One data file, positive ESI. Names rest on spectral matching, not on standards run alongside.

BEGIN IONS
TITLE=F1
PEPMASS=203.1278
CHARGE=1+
79.0543 10 C6H7+
81.0693 6 C6H9+
93.0699 5 C7H9+
95.0483 4 C6H7O+
97.0643 17 C6H9O+
105.0708 3
107.0845 28 C8H11+ loss of C2H8O4
108.0946 3
115.0745 4
119.0595 3
121.0677 11
121.1022 44 C9H13+ loss of CH6O4
123.0787 5
127.0389 3
127.0753 9 C7H11O2+ loss of C3H8O2
131.0855 11 C10H11+ loss of H8O4
132.0878 3
139.1115 8 C9H15O+ loss of CH2O2 + H2O
141.0914 3
145.0454 3
149.0955 73 C10H13O+ loss of 3 H2O
150.0995 5
155.1106 3
163.0309 3
167.1070 100 C10H15O2+ loss of 2 H2O
168.1092 18
185.1174 29 C10H17O3+ loss of H2O
203.1246 9
END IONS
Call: C10H19O4+; most likely C10H18O4 as [M+H]+. No structure assigned. tR 3.7 min.

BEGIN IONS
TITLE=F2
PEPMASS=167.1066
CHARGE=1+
79.0553 3
93.0691 5 C7H9+ loss of C3H6O2
107.0854 14 C8H11+ loss of C2H4O2
121.0650 100 C8H9O+ loss of C2H6O
121.0999 7 C9H13+ loss of CH2O2
122.0695 8
125.9859 4
139.1100 2
149.0948 28 C10H13O+ loss of H2O
167.1064 72 C10H15O2+ precursor
END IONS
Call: Composition C10H15O2+; not identified further. tR 3.7 min.

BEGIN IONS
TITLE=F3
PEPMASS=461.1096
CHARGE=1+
229.0856 2
242.0587 3
270.0498 7
271.0565 2
285.0760 100 C16H13O5+
286.0418 2
286.0819 15
461.1065 13 C22H21O11+ precursor
END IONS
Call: Composition C22H21O11+; not identified further. tR 3.8 min.

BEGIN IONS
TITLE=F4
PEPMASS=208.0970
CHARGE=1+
76.0391 97 C2H6NO2+
77.0415 2
105.0695 76 C8H9+ from *CCc1ccccc1
106.0729 6
133.0640 37 C9H9O+ from *C(=O)CCc1ccccc1
134.0584 3
162.0894 3
190.0869 6 C11H12NO2+ loss of H2O
208.0971 100 C11H14NO3+ precursor
END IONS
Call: [M+H]+, C11H13NO3, O=C(O)CNC(=O)CCc1ccccc1, Phenylpropionylglycine [level 2]. (Organic acids and derivatives > Carboxylic acids and derivatives). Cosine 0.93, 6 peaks. tR 3.9 min.

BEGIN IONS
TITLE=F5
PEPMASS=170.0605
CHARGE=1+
84.9561 3
115.0545 14 C9H7+ loss of C2HNO
116.0582 3
116.9829 4
130.0037 3
137.0194 4
137.0528 3
141.0234 3
142.0650 21 C10H8N+ loss of CO
147.0239 2
148.0111 5
155.0545 3
170.0608 100 C11H8NO+ precursor
END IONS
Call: Composition C11H8NO+; not identified further. tR 4.2 min.
Possible structures for C11H9NO2 [M+H-H2O]+ (probability): Indoleacrylic acid, O=C(O)C=Cc1c[nH]c2ccccc12, p=30% | 3-amino-2-naphthoic acid, Nc1cc2ccccc2cc1C(=O)O, p=4% | something else, p=66%

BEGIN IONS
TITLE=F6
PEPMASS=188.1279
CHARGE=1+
76.0394 100 C2H6NO2+
77.0451 2
85.1010 3
95.0859 65 C7H11+ loss of C2H7NO3
96.0816 3
113.0968 71 C7H13O+ loss of C2H5NO2
113.9560 3
114.9231 2
116.9690 3
119.9458 6
125.0814 4
128.0507 4
129.0445 3
141.9566 2
142.1216 6 C8H16NO+ loss of CH2O2
153.9564 3
154.0499 3
157.0724 4
159.9684 4
164.9444 2
165.0055 4
169.1986 4
170.0988 3
171.0971 4
181.9451 7
183.1184 3
188.1287 95 C9H18NO3+ precursor
END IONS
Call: C9H18NO3+; most likely C9H17NO3 as [M+H]+. No structure assigned. Likely class: Carboxylic acids and derivatives. tR 4.4 min.
Possible structures for C9H17NO3 [M+H]+ (probability): N-Heptanoylglycine, CCCCCCC(=O)NCC(=O)O, p=8% | 4-methylhexanoylglycine, CCC(C)CCC(=O)NCC(=O)O, p=3% | something else, p=89%

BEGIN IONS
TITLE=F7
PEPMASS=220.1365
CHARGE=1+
83.0844 2
97.1000 8 C7H13+
125.0961 23 C8H13O+ loss of C2H9NOS
143.1073 5 C8H15O2+ loss of C2H7NS
203.1100 100 C10H19O2S+ loss of NH3
204.1143 9
220.1368 28 C10H22NO2S+ precursor
END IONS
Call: Best ion formula, uncertain: C10H22NO2S+. tR 4.4 min.

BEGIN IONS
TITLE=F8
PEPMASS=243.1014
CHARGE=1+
81.0699 5 C6H9+
84.9606 4
97.9962 3
107.0484 69 C7H7O+
108.0525 6
119.0832 4
121.0651 4 C8H9O+
123.0436 95 C7H7O2+
124.0295 4
133.0650 37 C9H9O+
134.0651 10
137.0595 8 C8H9O2+
142.0720 3
156.9808 2
178.9791 3
179.9223 3
183.1526 5
187.1093 3
193.0891 5
220.9888 2
221.1195 5
228.1540 3
231.1141 5
235.0558 3
243.1022 100 C15H15O3+ precursor
END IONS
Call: Composition C15H15O3+; not identified further. Possibly formed in the source. tR 4.4 min.

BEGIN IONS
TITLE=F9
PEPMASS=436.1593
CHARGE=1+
85.0288 4
107.0484 11 C7H7O+
113.0350 3
123.0438 25 C7H7O2+
124.0463 7
133.0641 11 C9H9O+
141.0174 14 C6H5O4+
147.0413 6
149.0567 5
159.0311 9
188.0435 3
194.0663 5 C6H12NO6+
201.0582 4
220.0667 3
238.0558 3
243.1012 100 C15H15O3+
244.1028 12
267.1081 5 C10H19O8+
285.1073 4
286.1162 3
308.1049 14
309.1102 12 C19H17O4+
341.0882 3
383.1128 19 C21H19O7+ loss of 2 H2O + NH3
384.1085 4
419.1352 13 C21H23O9+ loss of NH3
420.1370 5
436.1611 11 C21H26NO9+ precursor
END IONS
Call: C21H26NO9+; most likely C21H22O9 as [M+NH4]+. No structure assigned. Likely class: Isoflavonoids. tR 4.4 min.
Possible structures for C21H22O9 [M+NH4]+ (probability): Equol 7-O-glucuronide, O=C(O)C1OC(Oc2ccc3c(c2)OCC(c2ccc(O)cc2)C3)C(O)C(O)C1O, p=26% | Equol 4'-O-glucuronide, O=C(O)C1OC(Oc2ccc(C3COc4cc(O)ccc4C3)cc2)C(O)C(O)C1O, p=9% | something else, p=65%

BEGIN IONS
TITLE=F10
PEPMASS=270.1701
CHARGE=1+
76.0390 43 C2H6NO2+
79.0540 4 C6H7+
83.0519 5
91.0521 4
93.0663 4
109.1023 3 C8H13+
117.0688 4 C9H9+
118.0507 8 C4H8NO3+
120.9501 3
133.1013 10 C10H13+
135.1166 29 C10H15+
136.1188 4
139.0748 4 C8H11O2+
149.1321 12 C11H17+
151.1111 11 C10H15O+
151.1547 3
153.1255 8
159.1171 5 C12H15+
177.0742 3
177.1273 24 C12H17O+ loss of C2H7NO3
178.1263 6
195.1380 13 C12H19O2+ loss of C2H5NO2
206.1492 6
215.0724 2
238.0472 3
252.1583 58 C14H22NO3+ loss of H2O
253.1582 6
270.1701 100 C14H24NO4+ precursor
END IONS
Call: C14H24NO4+; most likely C14H23NO4 as [M+H]+. No structure assigned. tR 4.5 min.

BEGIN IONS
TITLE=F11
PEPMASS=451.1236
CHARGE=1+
121.0641 28 C8H9O+
123.0905 4
135.0419 13
140.0641 4
147.0463 7
149.0597 59 C9H9O2+
150.0645 7
163.0381 5 C9H7O3+
181.0486 7 C9H9O4+
190.1344 4
211.0769 5 C14H11O2+
229.0856 8 C14H13O3+
257.0803 7 C15H13O4+
257.1289 4
272.0561 4
275.0550 9 C14H11O6+
275.0905 100 C15H15O5+
276.0927 16
301.0703 4 C16H13O6+
366.1021 4
379.0140 10
379.3368 4
380.0251 5
386.1423 4
402.0414 6
406.2574 5
444.2566 4
449.2026 6
END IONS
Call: C21H23O11+; most likely C21H22O11 as [M+H]+. No structure assigned. tR 4.6 min.

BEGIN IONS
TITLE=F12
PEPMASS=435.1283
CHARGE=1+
121.0660 20 C8H9O+
122.0659 6
137.0593 12 C8H9O2+
138.0647 3
141.0192 6 C6H5O4+
147.0356 3
149.0609 66 C9H9O2+
150.0449 4
150.0744 7
151.0469 4
165.0518 26
206.0317 4
213.0917 11 C14H13O2+
236.0458 4
236.8902 5
259.0966 100 C15H15O4+
260.0723 4
260.1031 31
261.1017 6
272.0714 3
277.1455 4
310.1338 4
360.3922 4
368.0424 4
375.2241 4
408.1077 5
433.1884 4
435.1261 9 C21H23O10+ precursor
END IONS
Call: C21H23O10+; most likely C21H22O10 as [M+H]+. No structure assigned. tR 4.8 min.
Possible structures for C21H22O10 [M+H]+ (probability): CC(C(=O)c1ccc(OC2OC(C(=O)O)C(O)C(O)C2O)cc1O)c1ccc(O)cc1, p=21% | O=C(CCc1ccccc1O)c1cc(OC2OC(C(=O)O)C(O)C(O)C2O)ccc1O, p=6% | O=C(CCc1ccccc1O)c1cc(O)ccc1OC1OC(C(=O)O)C(O)C(O)C1O, p=4% | something else, p=69%

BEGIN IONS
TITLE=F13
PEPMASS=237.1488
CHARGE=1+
135.0808 33 C9H11O+
136.0841 4
177.1282 3
181.0858 100 C10H13O3+ loss of C4H8
182.0908 10
219.1377 3
237.1483 39 C14H21O3+ precursor
END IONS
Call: Composition C14H21O3+; not identified further. tR 5.3 min.

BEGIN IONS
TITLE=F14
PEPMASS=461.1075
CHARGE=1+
149.0215 2
197.0597 3
213.0542 4 C13H9O3+
242.0572 2
253.0504 4
270.0490 6
271.0304 2
285.0760 100 C16H13O5+
286.0781 13
287.0921 12 C16H15O5+
308.0325 2
461.1077 24 C22H21O11+ precursor
END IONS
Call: Composition C22H21O11+; not identified further. tR 5.3 min.

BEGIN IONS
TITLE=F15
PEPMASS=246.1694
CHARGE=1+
76.0391 67 C2H6NO2+
83.0880 8
84.9619 8
93.0705 10 C7H9+
95.0894 12
121.1010 9 C9H13+
124.0895 9
135.1172 27 C10H15+
140.0627 11
149.0649 5
153.1289 21
154.1339 15
199.9993 8
202.0377 10
227.1461 4
228.0774 7
228.1594 100 C12H22NO3+ loss of H2O
229.1188 7
229.1562 14
231.1433 9
234.1121 10
237.0287 9
240.9201 5
246.1692 69 C12H24NO4+ precursor
END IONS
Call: Composition C12H24NO4+; not identified further. Likely class: Carboxylic acids and derivatives. tR 5.5 min.

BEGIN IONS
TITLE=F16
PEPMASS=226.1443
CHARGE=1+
76.0391 56 C2H6NO2+
81.0698 25 C6H9+
91.0549 13 C7H7+
92.0558 4
95.0850 4 C7H11+
98.9711 4
107.0858 18 C8H11+
109.1022 20 C8H13+
123.0736 3
123.1167 27 C9H15+
131.0029 5
133.0462 3
133.1010 28 C10H13+ loss of C2H7NO3
134.1055 7
135.1607 5
138.1286 3 C9H16N+ loss of C3H4O3
151.1125 39 C10H15O+ loss of C2H5NO2
152.1167 4
157.9568 3
163.0963 3
173.1278 4
175.0170 4
177.0093 5
180.1385 14 C11H18NO+ loss of CH2O2
181.1446 4
207.1337 3
209.1517 6
226.1427 100 C12H20NO3+ precursor
END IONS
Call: Composition C12H20NO3+; not identified further. Likely class: Carboxylic acids and derivatives. tR 5.7 min.

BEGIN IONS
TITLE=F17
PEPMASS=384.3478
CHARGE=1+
95.0907 10
101.1115 9
111.1091 7
113.1316 10 C8H17+
135.1168 14 C10H15+
139.1122 11 C9H15O+
147.0114 7
154.0195 12
156.1387 12 C9H18NO+
181.1605 9
191.1822 9
196.2101 9
219.1981 13
238.9779 7
261.2054 10
294.7978 9
326.0083 9
338.3061 10 C21H40NO2+ loss of C2H6O
338.3422 100 C22H44NO+ loss of CH2O2
339.2675 6
339.3482 30
341.2280 8
341.8677 8
356.2240 13
363.3122 11
363.8155 7
365.0394 13
382.3592 9
END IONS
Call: Composition C23H46NO3+; not identified further. tR 10.8 min.

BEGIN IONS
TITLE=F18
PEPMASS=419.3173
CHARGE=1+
80.9486 30
82.9463 11
85.1013 40 C6H13+
119.0820 10
121.0298 9
127.1189 9
127.1482 32 C9H19+
128.1527 11
149.0246 100 C8H5O3+
167.0268 8
184.8858 11
215.0839 9
215.1752 10
242.8307 13
252.9547 8
275.1715 16
279.1922 11
288.9517 9
293.1727 30 C17H25O4+
341.7065 8
352.6749 12
352.8385 12
353.1809 9
357.8145 14
376.7291 8
390.2057 10
390.7102 8
401.1191 11
END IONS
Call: Composition C26H43O4+; not identified further. Likely class: Benzene and substituted derivatives. tR 12.3 min.

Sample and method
Organism: Mus musculus
Instrument: Bruker impact HD (Q-TOF)
Preparation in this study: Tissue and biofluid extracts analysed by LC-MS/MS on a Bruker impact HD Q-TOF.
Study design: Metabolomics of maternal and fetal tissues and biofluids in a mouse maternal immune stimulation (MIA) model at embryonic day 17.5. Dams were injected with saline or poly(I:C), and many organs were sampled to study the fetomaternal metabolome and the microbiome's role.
Sample metadata: time: embryonic day 17.5; material: urine; treatment: poly(I:C) (maternal immune stimulation)
Project: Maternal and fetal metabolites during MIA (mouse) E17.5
